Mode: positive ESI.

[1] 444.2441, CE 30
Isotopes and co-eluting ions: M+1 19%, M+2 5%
444.243 100 C18H38NO11+ precursor
103.039 83 C4H7O3+
399.187 33 C16H31O11+ (loss of C2H7N)
353.180 20 C15H29O9+ (loss of C3H9NO2)
87.044 13 C4H7O2+
191.092 11 C8H15O5+
147.065 10 C6H11O4+
235.117 10 C10H19O6+
91.057 10
86.097 10
103.075 8 C5H11O2+
359.027 8
89.060 7 C4H9O2+
73.047 7
323.170 5 C14H27O8+ (loss of C4H11NO3)
289.014 5
72.081 4
133.086 4
70.066 4
59.050 4 C3H7O+
110.876 3
60.897 3
-> Ion C18H38NO11+, likely [M+NH4]+ of C18H34O11; structure open. Class: Carboxylic acids and derivatives. Retention time: 365 s.
Ranked candidates for C18H34O11 [M+NH4]+: 0.12 CCOC(=O)COCCOCCOCCOCCOCCOCCOCC(=O)O (in silico); 0.05 COC(=O)COCCOCCOCCOCCOCCOCCOCC(=O)OC; 0.05 COC(=O)CCOCCOCCOCCOCCOCCOCCOCC(=O)O; 0.78 other

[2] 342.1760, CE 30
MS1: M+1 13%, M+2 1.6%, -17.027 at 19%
73.029 100 C3H5O2+
325.149 34 C13H25O9+ (loss of NH3)
103.039 18 C4H7O3+
89.060 17 C4H9O2+
297.154 11 C12H25O8+ (loss of CH3NO)
133.086 8
117.055 8 C5H9O3+
87.044 7 C4H7O2+
68.048 6
307.139 5 C13H23O8+ (loss of H2O + NH3)
279.143 4 C12H23O7+ (loss of CH5NO2)
342.176 4 C13H28NO9+ precursor
59.050 4
-> Best ion formula, uncertain: C13H28NO9+. Retention time: 370 s.

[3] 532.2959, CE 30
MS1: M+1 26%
532.295 100 C22H46NO13+ precursor
103.039 71 C4H7O3+
87.044 57 C4H7O2+
89.060 21 C4H9O2+
86.096 16
59.050 13 C3H7O+
131.070 13 C6H11O3+
133.086 13
235.118 12 C10H19O6+
191.091 10 C8H15O5+
487.240 10 C20H39O13+ (loss of C2H7N)
147.065 8 C6H11O4+
469.229 7 C20H37O12+ (loss of C2H9NO)
103.076 6 C5H11O2+
326.158 6
509.824 6
384.466 5
464.902 5
70.065 5
182.079 5
196.194 5
429.021 5
-> Ion formula C22H46NO13+; adduct and structure open. Class: Carboxylic acids and derivatives. Retention time: 391 s.

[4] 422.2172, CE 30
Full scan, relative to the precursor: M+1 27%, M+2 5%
207.101 100 C12H15O3+
163.075 89 C10H11O2+
331.154 82 C19H23O5+ (loss of C3H9NO2)
137.060 66 C8H9O2+
161.060 60 C10H9O2+
189.091 50 C12H13O2+
181.086 33 C10H13O3+
151.076 29 C9H11O2+
422.219 24 C22H32NO7+ precursor
147.044 23 C9H7O2+
311.129 18 C19H19O4+ (loss of C3H13NO3)
107.049 17 C7H7O+
313.144 16 C19H21O4+ (loss of C3H11NO3)
287.128 15 C17H19O4+ (loss of C5H13NO3)
119.049 15 C8H7O+
343.154 14 C20H23O5+ (loss of C2H9NO2)
179.070 14 C10H11O3+
131.049 10 C9H7O+
161.096 10 C11H13O+
162.067 10 C10H10O2+•
219.102 9 C13H15O3+
332.157 8
-> Ion C22H32NO7+, likely [M+NH4]+ of C22H28O7; structure open. Retention time: 384 s.

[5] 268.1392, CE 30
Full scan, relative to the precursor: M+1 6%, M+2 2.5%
73.029 100 C3H5O2+ (loss of C7H17NO5)
195.123 23 C8H19O5+ (loss of C2H3NO2)
89.060 13 C4H9O2+ (loss of C6H13NO5)
223.117 11 C9H19O6+ (loss of CH3NO)
133.086 9
57.066 3
-> Ion formula C10H22NO7+; adduct and structure open. Retention time: 376 s.

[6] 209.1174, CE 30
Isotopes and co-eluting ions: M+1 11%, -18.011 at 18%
209.117 100 C12H17O3+ precursor
131.086 95 C10H11+ (loss of C2H6O3)
149.096 91 C10H13O+ (loss of C2H4O2)
107.049 83 C7H7O+ (loss of C5H10O2)
191.106 66 C12H15O2+ (loss of H2O)
191.070 66
145.065 58 C10H9O+ (loss of C2H8O2)
149.060 51 C9H9O2+ (loss of C3H8O)
107.086 49 C8H11+ (loss of C4H6O3)
145.101 47 C11H13+ (loss of CH2O2 + H2O)
121.065 31 C8H9O+ (loss of C4H8O2)
105.070 30 C8H9+ (loss of C4H8O3)
121.101 29 C9H13+ (loss of C3H4O3)
93.070 26 C7H9+ (loss of C5H8O3)
163.112 26 C11H15O+ (loss of CH2O2)
163.076 23 C10H11O2+ (loss of C2H6O)
71.050 21 C4H7O+ (loss of C8H10O2)
185.987 19
167.107 18 C10H15O2+ (loss of C2H2O)
69.071 17 C5H9+ (loss of C7H8O3)
131.049 17 C9H7O+ (loss of C3H10O2)
119.086 15 C9H11+ (loss of C3H6O3)
-> Formula only (level 4): ion C12H17O3+; adduct uncertain. Retention time: 386 s.

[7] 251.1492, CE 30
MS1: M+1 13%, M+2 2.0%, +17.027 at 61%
87.044 100 C4H7O2+ (loss of C7H16O4)
98.984 45
101.060 40 C5H9O2+ (loss of C6H14O4)
59.050 23 C3H7O+ (loss of C8H16O5)
89.060 8 C4H9O2+ (loss of C7H14O4)
174.992 3
-> Ion C11H23O6+, likely [M+H]+ of C11H22O6; structure open. Retention time: 388 s.

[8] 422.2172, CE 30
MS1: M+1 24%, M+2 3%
207.102 100 C12H15O3+
163.075 89 C10H11O2+
331.154 79 C19H23O5+ (loss of C3H9NO2)
137.060 65 C8H9O2+
189.091 51 C12H13O2+
161.060 49 C10H9O2+
181.086 34 C10H13O3+
151.075 26 C9H11O2+
422.217 25 C22H32NO7+ precursor
107.049 23 C7H7O+
311.128 20 C19H19O4+ (loss of C3H13NO3)
147.044 19 C9H7O2+
287.126 18
343.156 17 C20H23O5+ (loss of C2H9NO2)
119.049 14 C8H7O+
179.070 13 C10H11O3+
162.067 12 C10H10O2+•
219.102 12 C13H15O3+
161.096 12 C11H13O+
313.143 10 C19H21O4+ (loss of C3H11NO3)
67.970 9
67.966 9
-> Ion C22H32NO7+, likely [M+NH4]+ of C22H28O7; structure open. Retention time: 361 s.

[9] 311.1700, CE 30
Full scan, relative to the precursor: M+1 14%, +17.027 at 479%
89.060 100 C4H9O2+
73.029 92 C3H5O2+
133.086 58
117.055 41 C5H9O3+ (loss of C8H18O5)
283.175 29 C12H27O7+ (loss of CO)
177.112 20 C8H17O4+ (loss of C5H10O4)
59.050 14 C3H7O+
87.044 11 C4H7O2+
67.992 11
67.995 8
103.039 7 C4H7O3+
267.179 6
103.075 5 C5H11O2+
57.003 3
-> Ion formula C13H27O8+; adduct and structure open. Class: Carboxylic acids and derivatives. Retention time: 367 s.

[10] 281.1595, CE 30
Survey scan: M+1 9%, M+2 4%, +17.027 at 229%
87.044 100 C4H7O2+ (loss of C8H18O5)
89.060 6 C4H9O2+ (loss of C8H16O5)
59.050 6 C3H7O+
103.039 5 C4H7O3+ (loss of C8H18O4)
-> Ion C12H25O7+, likely [M+H]+ of C12H24O7; structure open. Retention time: 368 s.
Ranked candidates for C12H24O7 [M+H]+: 0.20 CC(=O)OCCOCCOCCOCCOCCO (in silico); 0.80 other

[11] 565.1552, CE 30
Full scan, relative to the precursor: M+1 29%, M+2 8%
565.155 100 C26H29O14+ precursor
547.144 70 C26H27O13+ (loss of H2O)
427.101 67 C22H19O9+ (loss of C4H10O5)
529.132 65 C26H25O12+ (loss of 2 H2O)
391.081 58
511.120 57
379.081 54
349.071 50
295.060 46 C17H11O5+
325.070 46 C18H13O6+
409.089 45
499.124 33 C25H23O11+ (loss of CH6O3)
361.070 29
337.071 27 C19H13O6+
481.112 24 C25H21O10+ (loss of CH8O4)
433.093 21 C24H17O8+ (loss of C2H12O6)
321.076 20 C19H13O5+
363.086 18
403.083 17
351.085 17 C20H15O6+
307.060 16 C18H11O5+
463.098 15
-> Formula C26H28O14, ion [M+H]+. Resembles Isoschaftoside (O=c1cc(-c2ccc(O)cc2)oc2c(C3OC(CO)C(O)C(O)C3O)c(O)c(C3OCC(O)C(O)C3O)c(O)c12) but not peak for peak; possibly an isomer. Ambiguous: Schaftoside (O=c1cc(-c2ccc(O)cc2)oc2c(C3OCC(O)C(O)C3O)c(O)c(C3OC(CO)C(O)C(O)C3O)c(O)c12) fits too. Compound class: Phenylpropanoids and polyketides / Flavonoids. Retention time: 380 s.

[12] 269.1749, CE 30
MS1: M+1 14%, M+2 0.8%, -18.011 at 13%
269.174 100 C15H25O4+ precursor
233.154 44 C15H21O2+ (loss of 2 H2O)
251.164 26 C15H23O3+ (loss of H2O)
135.080 22 C9H11O+ (loss of C6H14O3)
133.101 22
179.107 22
193.122 21
191.143 20 C13H19O+ (loss of C2H6O3)
95.085 20 C7H11+ (loss of C8H14O4)
107.085 19 C8H11+ (loss of C7H14O4)
81.070 19 C6H9+ (loss of C9H16O4)
173.132 18 C13H17+ (loss of C2H8O4)
109.101 18 C8H13+ (loss of C7H12O4)
151.112 16
93.070 15 C7H9+ (loss of C8H16O4)
215.143 15 C15H19O+ (loss of 3 H2O)
175.112 15 C12H15O+ (loss of C3H10O3)
147.117 12 C11H15+ (loss of C4H10O4)
68.065 12
187.148 12 C14H19+ (loss of CH6O4)
205.159 11 C14H21O+ (loss of CH2O2 + H2O)
105.070 11 C8H9+ (loss of C7H16O4)
-> Level 3: related to the [M+H]+ ion of Verrucarol, CC1=CC2OC3CC(O)C(C)(C2(CO)CC1)C31CO1, with +H2 (+2.0157 Da). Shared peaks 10, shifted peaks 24. That gives C15H24O4 ([M+H]+). The scaffold is a hypothesis. Retention time: 360 s.

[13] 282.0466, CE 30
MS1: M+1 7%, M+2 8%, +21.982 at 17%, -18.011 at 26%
162.022 100 C5H8NO3S+ (loss of C4H8O2S)
73.029 92 C3H5O2+
89.060 34 C4H9O2+ (loss of C5H7NO3S2)
116.016 26 C4H6NOS+ (loss of C5H10O4S)
74.006 26 C2H4NS+
236.041 20 C8H14NO3S2+ (loss of CH2O2)
101.060 18 C5H9O2+ (loss of C4H7NO3S2)
59.050 15 C3H7O+
133.086 13
87.044 12 C4H7O2+ (loss of C5H9NO3S2)
237.169 11
218.031 9 C8H12NO2S2+ (loss of CH2O2 + H2O)
167.032 9
117.091 8 C6H13O2+ (loss of C3H3NO3S2)
282.043 8
173.060 8
220.274 7
197.926 7
-> Formula only (level 4): C9H15NO5S2, [M+H]+. Retention time: 390 s.

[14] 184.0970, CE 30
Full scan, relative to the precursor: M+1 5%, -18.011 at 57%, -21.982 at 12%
124.076 100 C7H10NO+ (loss of C2H4O2)
184.097 59 C9H14NO3+ precursor
166.086 28 C9H12NO2+ (loss of H2O)
138.091 23 C8H12NO+ (loss of CH2O2)
110.060 13 C6H8NO+ (loss of C3H6O2)
117.979 13
106.037 10
105.034 7 C7H5O+ (loss of C2H9NO2)
80.071 6
81.070 5 C6H9+ (loss of C3H5NO3)
68.898 4
-> Ion C9H14NO3+, likely [M+H]+ of C9H13NO3; structure open. Retention time: 385 s.
Ranked candidates for C9H13NO3 [M+H]+: 0.07 CC1(C)OC(=O)C2C(=O)NCCC21; 0.04 O=C(O)CC12CCCN1C(=O)CC2 (in silico); 0.89 other

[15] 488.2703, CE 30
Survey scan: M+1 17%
488.271 100 C20H42NO12+ precursor
103.039 46 C4H7O3+
87.044 26 C4H7O2+
443.212 14 C18H35O12+ (loss of C2H7N)
89.060 13 C4H9O2+
425.203 12 C18H33O11+ (loss of C2H9NO)
191.091 10 C8H15O5+
147.065 10 C6H11O4+
133.086 10
235.118 8 C10H19O6+
72.081 5
59.050 5 C3H7O+
86.096 5
373.895 4
103.075 4 C5H11O2+
70.066 4
135.044 4 C8H7O2+
357.046 4
62.002 4
-> Ion formula C20H42NO12+; adduct and structure open. Class: Carboxylic acids and derivatives. Retention time: 374 s.

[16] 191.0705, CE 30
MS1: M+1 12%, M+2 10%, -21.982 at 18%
107.049 100 C7H7O+ (loss of C4H4O2)
145.065 52 C10H9O+ (loss of CH2O2)
149.060 39 C9H9O2+ (loss of C2H2O)
146.060 34
163.075 16 C10H11O2+ (loss of CO)
161.060 15 C10H9O2+ (loss of CH2O)
167.977 14
191.070 12 C11H11O3+ precursor
173.060 11 C11H9O2+ (loss of H2O)
131.085 8
55.019 8 C3H3O+ (loss of C8H8O2)
131.049 8 C9H7O+ (loss of C2H4O2)
116.966 7
117.070 6 C9H9+ (loss of C2H2O3)
139.982 6
145.101 6
121.065 5 C8H9O+ (loss of C3H2O2)
135.043 5
133.064 5 C9H9O+ (loss of C2H2O2)
174.055 4
103.054 4
147.045 4
-> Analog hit: 4-oxo-5-phenylpentanoic acid | O=C(O)CCC(=O)Cc1ccccc1 | [M+H-H2O]+ | delta +15.9949 | +O. (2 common, 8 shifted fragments) Ion formula C11H11O3+. The formula is firmer than the structure. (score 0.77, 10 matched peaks). Retention time: 385 s.

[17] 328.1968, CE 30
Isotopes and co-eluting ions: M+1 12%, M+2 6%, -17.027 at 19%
89.060 100 C4H9O2+
98.984 76
73.029 74 C3H5O2+
283.175 67 C12H27O7+ (loss of CH3NO)
133.086 49
70.066 47
311.170 38 C13H27O8+ (loss of NH3)
215.139 36
177.112 14 C8H17O4+ (loss of C5H13NO4)
174.992 14
86.097 11
103.039 10 C4H7O3+
136.075 8
211.144 7
205.107 6
252.997 6
176.989 6
284.179 5
293.162 5
72.081 4
183.148 4
134.089 4
-> Ion formula C13H30NO8+; adduct and structure open. Retention time: 354 s.

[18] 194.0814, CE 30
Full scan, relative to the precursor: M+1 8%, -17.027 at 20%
91.054 100 C7H7+ benzyl/tropylium
76.040 73 C2H6NO2+ (loss of C8H6O)
135.044 28 C8H7O2+ (loss of C2H5NO)
58.066 12 C3H8N+ (loss of C7H4O3)
89.060 11 C4H9O2+ (loss of C6H3NO)
170.973 7
141.971 5
149.060 5 C9H9O2+ (loss of CH3NO)
120.081 3
-> [M+H]+ of C10H11NO3: Phenylacetylglycine, O=C(O)CNC(=O)Cc1ccccc1. Class: Carboxylic acids and derivatives. Retention time: 374 s.
Ranked candidates for C10H11NO3 [M+H]+: 0.92 Phenylacetylglycine, O=C(O)CNC(=O)Cc1ccccc1; 0.08 other

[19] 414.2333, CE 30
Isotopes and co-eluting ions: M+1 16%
414.231 100 C17H36NO10+ precursor
89.060 73 C4H9O2+
133.086 55
73.029 52 C3H5O2+
101.060 42 C5H9O2+
87.044 35 C4H7O2+
103.039 24 C4H7O3+
86.097 18
376.111 15
78.930 13
-> Precursor ion composition C17H36NO10+; no structure assigned. Retention time: 391 s.

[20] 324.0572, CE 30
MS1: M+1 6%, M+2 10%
162.022 100 C5H8NO3S+ (loss of C6H10O3S)
130.050 78 C5H8NO3+ (loss of C6H10O3S2)
84.045 23 C4H6NO+
111.044 13 C6H7O2+
120.996 10 C3H5O3S+
116.017 8 C4H6NOS+
74.006 7 C2H4NS+
278.053 6 C10H16NO4S2+ (loss of CH2O2)
81.034 6 C5H5O+
153.999 6 C3H8NO2S2+ (loss of C8H10O4)
324.059 6 C11H18NO6S2+ precursor
122.027 5 C3H8NO2S+
143.016 4 C6H7O2S+ (loss of C5H11NO4S)
163.026 4
103.039 4 C4H7O3+
86.096 4 C5H12N+
162.058 4
196.010 4
120.935 3
160.901 3
164.037 3
70.066 3
-> Ion C11H18NO6S2+; neutral C11H17NO6S2, RDBE 4; structure open. Retention time: 351 s.

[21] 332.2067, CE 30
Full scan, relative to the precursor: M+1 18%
332.207 100 C16H30NO6+ precursor
85.029 52 C4H5O2+
173.128 45
189.112 32 C9H17O4+ (loss of C7H13NO2)
125.096 25 C8H13O+
86.097 24 C5H12N+
201.123 23
171.101 16 C9H15O3+ (loss of C7H15NO3)
60.081 14 C3H10N+
97.101 11 C7H13+
273.133 7 C13H21O6+ (loss of C3H9N)
87.055 5
153.091 5 C9H13O2+ (loss of C7H17NO4)
98.984 5
60.045 4 C2H6NO+
67.055 4 C5H7+
143.106 3 C8H15O2+ (loss of C8H15NO4)
255.122 3 C13H19O5+ (loss of C3H11NO)
144.102 3 C7H14NO2+ (loss of C9H16O4)
132.102 3 C6H14NO2+
107.086 3 C8H11+
93.070 3 C7H9+
-> Lipid: CAR 9:1;O2 (C16H29NO6, [M+H]+). Retention time: 392 s.

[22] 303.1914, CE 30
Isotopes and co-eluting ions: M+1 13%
144.102 100 C7H14NO2+ (loss of C7H13NO3)
303.193 14 C14H27N2O5+ precursor
180.102 11
98.096 7 C6H12N+
88.039 5 C3H6NO2+
86.097 4
-> Ion C14H27N2O5+, likely [M+H]+ of C14H26N2O5; structure open. Class: Carboxylic acids and derivatives. Retention time: 358 s.

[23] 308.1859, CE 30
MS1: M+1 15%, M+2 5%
85.029 100 C4H5O2+
308.186 56 C17H26NO4+ precursor
249.112 31 C14H17O4+ (loss of C3H9N)
147.081 21 C10H11O+ (loss of C7H15NO3)
165.091 17 C10H13O2+ (loss of C7H13NO2)
67.934 7
123.044 6 C7H7O2+ (loss of C10H19NO2)
60.081 5 C3H10N+
93.070 4 C7H9+
119.085 3
-> Ion formula C17H26NO4+; adduct and structure open. Retention time: 356 s.

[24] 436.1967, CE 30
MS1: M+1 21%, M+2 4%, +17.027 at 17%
161.060 100 C10H9O2+
203.070 85 C12H11O3+
137.060 76 C8H9O2+
345.134 69 C19H21O6+ (loss of C3H9NO2)
327.123 68 C19H19O5+ (loss of C3H11NO3)
221.081 64 C12H13O4+
149.060 49 C9H9O2+
285.112 48 C17H17O4+ (loss of C5H13NO4)
195.065 35 C10H11O4+
436.198 29 C22H30NO8+ precursor
325.108 26 C19H17O5+ (loss of C3H13NO3)
147.044 24 C9H7O2+
233.081 23 C13H13O4+
162.067 22 C10H10O2+•
67.880 21
357.132 21 C20H21O6+ (loss of C2H9NO2)
179.070 17 C10H11O3+
297.112 16
119.049 16 C8H7O+
153.055 12 C8H9O3+
253.086 12
67.884 11
-> Ion formula C22H30NO8+; adduct and structure open. Retention time: 375 s.

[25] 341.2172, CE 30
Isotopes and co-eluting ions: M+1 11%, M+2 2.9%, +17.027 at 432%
89.060 100 C4H9O2+
73.029 66 C3H5O2+
133.086 42
103.039 29 C4H7O3+
307.138 25
87.044 15 C4H7O2+
177.112 15 C8H17O4+ (loss of C7H16O4)
283.176 12 C12H27O7+ (loss of C3H6O)
59.050 11 C3H7O+
341.218 10 C15H33O8+ precursor
325.149 5
147.065 5 C6H11O4+ (loss of C9H22O4)
297.154 4 C12H25O8+ (loss of C3H8)
239.149 4
107.071 4
279.143 3
103.075 3
219.086 3
-> Best ion formula, uncertain: C15H33O8+. Class: Organooxygen compounds. Retention time: 363 s.

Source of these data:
Acquired on: Thermo Scientific Q Exactive Plus
